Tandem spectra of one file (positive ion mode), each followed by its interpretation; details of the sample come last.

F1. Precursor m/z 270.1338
105.0337:1.00 (C7H5O+)
106.0370:0.04
109.1013:0.01
163.0756:0.23 (C10H11O2+)
164.0787:0.02
167.0857:0.22
168.0894:0.02
193.0871:0.01
217.1595:0.02
235.1695:0.01
Result: Ion C13H20NO5+, likely [M+NH4]+ of C13H16O5; structure open. Class: Benzene and substituted derivatives. Confidence 0.95. It comes off at 4.6 min.

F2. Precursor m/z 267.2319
69.0702:0.14 (C5H9+)
83.0856:0.15 (C6H11+)
85.0651:0.16 (C5H9O+)
95.0857:0.31 (C7H11+)
107.0858:0.28 (C8H11+)
109.1014:1.00 (C8H13+)
121.1015:0.19 (C9H13+)
123.1170:0.30 (C9H15+)
135.1173:0.33 (C10H15+)
191.1797:0.18 (C14H23+ loss of C3H8O2)
Result: Ion C17H31O2+, likely [M+H]+ of C17H30O2; structure open. Confidence 0.80. It comes off at 5.0 min.

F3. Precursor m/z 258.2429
57.0704:0.17 (C4H9+)
71.0858:0.12 (C5H11+)
72.0448:0.20 (C3H6NO+)
85.1015:0.05 (C6H13+)
90.0551:1.00 (C3H8NO2+)
109.1018:0.06 (C8H13+)
113.0597:0.05 (C6H9O2+)
123.1174:0.06 (C9H15+)
241.0999:0.06
258.2431:0.08 (C15H32NO2+ precursor)
Result: Ion C15H32NO2+, likely [M+H]+ of C15H31NO2; structure open. Confidence 0.94. It comes off at 5.0 min.

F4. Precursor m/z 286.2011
58.0657:0.87
109.1013:0.09 (C8H13+)
118.0866:0.09
135.0808:0.09 (C9H11O+)
137.0966:0.05 (C9H13O+)
193.1591:0.07 (C13H21O+ loss of C2H7NO3)
195.1385:1.00 (C12H19O2+ loss of C3H9NO2)
196.1416:0.09
237.1483:0.08 (C14H21O3+ loss of CH7NO)
269.1749:0.34 (C15H25O4+ loss of NH3)
Result: The ion is C15H28NO4+. Confidence 0.98. It comes off at 5.2 min.

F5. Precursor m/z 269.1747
109.1016:0.15 (C8H13+)
135.0806:0.11 (C9H11O+)
137.0964:0.11 (C9H13O+)
139.0759:0.13 (C8H11O2+)
149.1328:0.15 (C11H17+)
151.1483:0.14 (C11H19+)
167.1436:0.09 (C11H19O+)
191.1436:0.09 (C13H19O+ loss of C2H6O3)
193.1595:0.09 (C13H21O+ loss of C2H4O3)
195.1385:1.00 (C12H19O2+ loss of C3H6O2)
Result: Ion C15H25O4+, likely [M+H]+ of C15H24O4; structure open. Confidence 0.91. It comes off at 5.2 min.

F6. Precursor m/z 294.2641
57.0703:0.16 (C4H9+)
71.0859:0.31 (C5H11+)
85.1015:0.25 (C6H13+)
89.0598:1.00
109.1013:0.08 (C8H13+)
121.1012:0.10 (C9H13+)
133.0865:0.25
151.0967:0.41 (C6H15O4+)
191.1798:0.12 (C14H23+)
277.2168:0.19
Result: Ion C15H36NO4+, likely [M+NH4]+ of C15H32O4; structure open. Class: Organooxygen compounds. Confidence 0.91. It comes off at 5.4 min.
Ranked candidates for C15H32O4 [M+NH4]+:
- 0.52 2-[2-(2-nonoxyethoxy)ethoxy]ethanol, CCCCCCCCCOCCOCCOCCO
- 0.03 2-[2-[2-(7-methyloctoxy)ethoxy]ethoxy]ethanol, CC(C)CCCCCCOCCOCCOCCO
- 0.45 not listed

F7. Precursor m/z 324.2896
59.0497:0.01
96.0809:0.30 (C6H10N+)
97.0649:0.02 (C6H9O+)
109.1008:0.01
156.1022:0.18 (C8H14NO2+)
157.1056:0.01
169.0866:0.01
209.1164:0.01
237.1116:0.02
324.2901:1.00 (C20H38NO2+ precursor)
Result: The ion is C20H38NO2+. Confidence 0.99. It comes off at 5.5 min.

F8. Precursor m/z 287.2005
85.0650:1.00 (C5H9O+)
169.1015:0.18 (C13H13+)
209.1326:0.34 (C16H17+ loss of C3H10O2)
210.1364:0.05
211.1488:0.28 (C16H19+ loss of C3H8O2)
225.1641:0.10 (C17H21+ loss of C2H6O2)
227.1798:0.07 (C17H23+ loss of C2H4O2)
251.1794:0.36 (C19H23+ loss of 2 H2O)
269.1890:0.06
287.1975:0.07
Result: The ion is C19H27O2+. Confidence 0.99. It comes off at 5.7 min.

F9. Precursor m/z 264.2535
57.0704:0.45 (C4H9+)
59.0497:0.10 (C3H7O+)
71.0858:0.50 (C5H11+)
85.1014:0.36 (C6H13+)
89.0598:1.00
107.0704:0.76 (C4H11O3+)
108.0743:0.04
149.1333:0.05
234.8095:0.04
247.2287:0.04
Result: Ion C14H34NO3+, likely [M+NH4]+ of C14H30O3; structure open. Confidence 0.95. It comes off at 5.8 min.
Ranked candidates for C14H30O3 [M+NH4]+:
- 0.24 2-(2-decoxyethoxy)ethanol, CCCCCCCCCCOCCOCCO
- 0.08 2-[2-(8-methylnonoxy)ethoxy]ethanol, CC(C)CCCCCCCOCCOCCO
- 0.04 2-[2-(7-methylnonoxy)ethoxy]ethanol, CCC(C)CCCCCCOCCOCCO
- 0.64 not listed

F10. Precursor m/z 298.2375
83.0857:0.04 (C6H11+)
89.0597:0.13
91.0542:0.08 (C7H7+)
95.0857:0.04 (C7H11+)
107.0703:0.11 (C4H11O3+)
109.1016:0.04
113.0233:0.05 (C5H5O3+)
119.0858:1.00 (C9H11+)
120.0890:0.04
163.1329:0.16 (C8H19O3+)
Result: Ion C17H32NO3+, likely [M+NH4]+ of C17H28O3; structure open. Class: Benzene and substituted derivatives. Confidence 0.92. It comes off at 6.0 min.
Ranked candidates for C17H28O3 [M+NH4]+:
- 0.14 CCCCOCCOCCOC(C)(C)c1ccccc1 (in silico)
- 0.86 not listed

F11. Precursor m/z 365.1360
177.9431:0.03
231.1524:0.04
243.0995:0.15 (C13H16NaO3+)
244.1032:0.07
365.1361:1.00 (C20H22NaO5+ precursor)
Result: The ion is C20H22NaO5+. Confidence 0.93. It comes off at 6.0 min.

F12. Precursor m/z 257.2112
57.0340:0.26 (C3H5O+)
57.0704:0.27 (C4H9+)
69.0702:0.26 (C5H9+)
71.0495:1.00 (C4H7O+)
81.0702:0.35 (C6H9+)
85.0648:0.36 (C5H9O+)
95.0857:0.58 (C7H11+)
109.1015:0.75 (C8H13+)
123.1171:0.23 (C9H15+)
165.1644:0.35 (C12H21+ loss of C3H8O3)
Result: Ion C15H29O3+, likely [M+H]+ of C15H28O3; structure open. Confidence 0.76. It comes off at 6.1 min.

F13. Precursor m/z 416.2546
106.0653:0.11 (C7H8N+)
107.0685:0.01
132.0447:0.08 (C8H6NO+)
150.0553:1.00 (C8H8NO2+)
151.0587:0.14
206.1176:0.07 (C12H16NO2+)
207.1212:0.02
269.0918:0.02
287.1029:0.02
305.1131:0.02
Result: Ion C23H34N3O4+, likely [M+NH4]+ of C23H30N2O4; structure open. Class: Benzene and substituted derivatives. Confidence 0.97. It comes off at 6.2 min.
Ranked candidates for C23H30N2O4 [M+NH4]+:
- 0.10 CC(C)COC(=O)Nc1ccc(Cc2ccc(NC(=O)OCC(C)C)cc2)cc1
- 0.09 CC(C)(C)OC(=O)Nc1ccc(Cc2ccc(NC(=O)OC(C)(C)C)cc2)cc1
- 0.06 CCC(C)OC(=O)Nc1ccc(Cc2ccc(NC(=O)OC(C)CC)cc2)cc1
- 0.05 CCCCOC(=O)Nc1ccc(Cc2ccc(NC(=O)OCCCC)cc2)cc1
- 0.03 CC(C)(C)OC(=O)c1cc(Cc2ccc(N)c(C(=O)OC(C)(C)C)c2)ccc1N
- 0.67 not listed

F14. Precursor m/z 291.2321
71.0862:0.04 (C5H11+)
85.0650:1.00 (C5H9O+)
95.0856:0.06 (C7H11+)
97.0647:0.05 (C6H9O+)
109.1013:0.06 (C8H13+)
113.0599:0.34 (C6H9O2+)
169.0863:0.07
199.1490:0.15
215.1802:0.08 (C16H23+ loss of C3H8O2)
255.2114:0.25 (C19H27+ loss of 2 H2O)
Result: The ion is C19H31O2+. Confidence 1.00. It comes off at 6.3 min.

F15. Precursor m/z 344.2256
55.0184:0.46 (C3H3O+)
57.0704:0.61 (C4H9+)
71.0859:0.50 (C5H11+)
73.0288:1.00 (C3H5O2+)
85.1014:0.27 (C6H13+)
105.0007:0.77 (C3H5O2S+)
105.0337:0.29 (C7H5O+)
158.0274:0.15 (C6H8NO2S+)
163.0755:0.37 (C10H11O2+)
164.0790:0.11
Result: Ion C18H34NO3S+, likely [M+H]+ of C18H33NO3S; structure open. Confidence 0.72. It comes off at 6.3 min.
Ranked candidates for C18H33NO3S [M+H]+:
- 0.15 CCCCCCCCCCCCOC(=O)CCS(=O)CCC#N (in silico)
- 0.85 not listed

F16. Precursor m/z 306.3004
57.0704:1.00 (C4H9+)
71.0859:0.96 (C5H11+)
85.1014:0.70 (C6H13+)
89.0599:0.25
90.9768:0.05
97.0647:0.05 (C6H9O+)
99.0440:0.05
107.0705:0.26 (C4H11O3+)
111.0804:0.04
113.0601:0.08
Result: Ion C17H40NO3+, likely [M+NH4]+ of C17H36O3; structure open. Confidence 0.94. It comes off at 6.5 min.
Ranked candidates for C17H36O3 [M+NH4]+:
- 0.16 2-(2-tridecoxyethoxy)ethanol, CCCCCCCCCCCCCOCCOCCO
- 0.84 not listed

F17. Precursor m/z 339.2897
69.0703:0.39 (C5H9+)
95.0855:0.53 (C7H11+)
97.1014:0.24 (C7H13+)
109.1014:1.00 (C8H13+)
121.1015:0.33 (C9H13+)
123.1170:0.50 (C9H15+)
137.0970:0.29
149.1327:0.31 (C11H17+)
151.1486:0.46 (C11H19+)
321.2795:0.37 (C21H37O2+ loss of H2O)
Result: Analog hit: FA 18:2;O | [M+H]+ | delta +42.0470 | +C3H6. (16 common, 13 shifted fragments) So [M+H]+ of C21H38O3. The link is tentative. It comes off at 6.5 min.

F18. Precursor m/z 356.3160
69.0703:0.27 (C5H9+)
95.0856:0.47 (C7H11+)
109.1015:0.98 (C8H13+)
111.0807:0.22 (C7H11O+)
121.1019:0.23 (C9H13+)
123.1171:0.49 (C9H15+)
137.0966:0.25 (C9H13O+)
149.1326:0.29 (C11H17+)
151.1484:0.68 (C11H19+)
321.2794:1.00 (C21H37O2+ loss of H2O + NH3)
Result: Ion C21H42NO3+, likely [M+NH4]+ of C21H38O3; structure open. Confidence 0.96. It comes off at 6.5 min.

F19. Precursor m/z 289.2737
57.0704:1.00 (C4H9+)
71.0859:0.69 (C5H11+)
85.1014:0.48 (C6H13+)
89.0598:0.27
90.9767:0.17
101.0598:0.10 (C5H9O2+)
107.0703:0.16 (C4H11O3+)
127.0761:0.09
169.0858:0.27
171.1386:0.27
Result: Ion C17H37O3+, likely [M+H]+ of C17H36O3; structure open. Class: Organooxygen compounds. Confidence 0.94. It comes off at 6.5 min.
Ranked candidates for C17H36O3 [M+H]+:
- 0.27 2-(2-tridecoxyethoxy)ethanol, CCCCCCCCCCCCCOCCOCCO
- 0.73 not listed

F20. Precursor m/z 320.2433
57.0704:0.06 (C4H9+)
71.0131:0.15 (C3H3O2+)
89.0235:1.00 (C3H5O3+)
89.0597:0.02
97.0650:0.04 (C6H9O+)
99.0444:0.02
99.0805:0.02
101.0598:0.02
113.0603:0.01
145.0863:0.23 (C7H13O3+)
Result: The ion is C16H34NO5+. Confidence 0.99. It comes off at 6.6 min.

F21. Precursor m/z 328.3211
69.0703:0.76 (C5H9+)
83.0858:0.44 (C6H11+)
95.0857:0.64 (C7H11+)
97.1015:0.39 (C7H13+)
109.1014:1.00 (C8H13+)
111.1171:0.57 (C8H15+)
123.1171:0.57 (C9H15+)
137.1329:0.37 (C10H17+)
149.1330:0.37 (C11H17+)
151.1484:0.67 (C11H19+)
Result: Ion C20H42NO2+, likely [M+NH4]+ of C20H38O2; structure open. Confidence 0.95. It comes off at 6.9 min.

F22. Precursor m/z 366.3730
83.0855:0.04
97.0649:0.08 (C6H9O+)
99.0438:0.03
101.0598:0.03
111.0805:0.03
123.0810:0.04 (C8H11O+)
256.9631:0.03
284.2951:1.00 (C18H38NO+ loss of C6H10)
285.2990:0.12
366.3735:0.65 (C24H48NO+ precursor)
Result: Ion C24H48NO+, likely [M+H]+ of C24H47NO; structure open. Confidence 0.93. It comes off at 8.4 min.
Ranked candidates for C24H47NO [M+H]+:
- 0.36 N-cyclohexyloctadecanamide, CCCCCCCCCCCCCCCCCC(=O)NC1CCCCC1
- 0.64 not listed

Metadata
Source: Homo sapiens
MS platform: Q Exactive
This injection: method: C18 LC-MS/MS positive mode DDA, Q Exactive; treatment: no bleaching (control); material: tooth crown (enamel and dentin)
Study: phase 3 300 human teeth samples
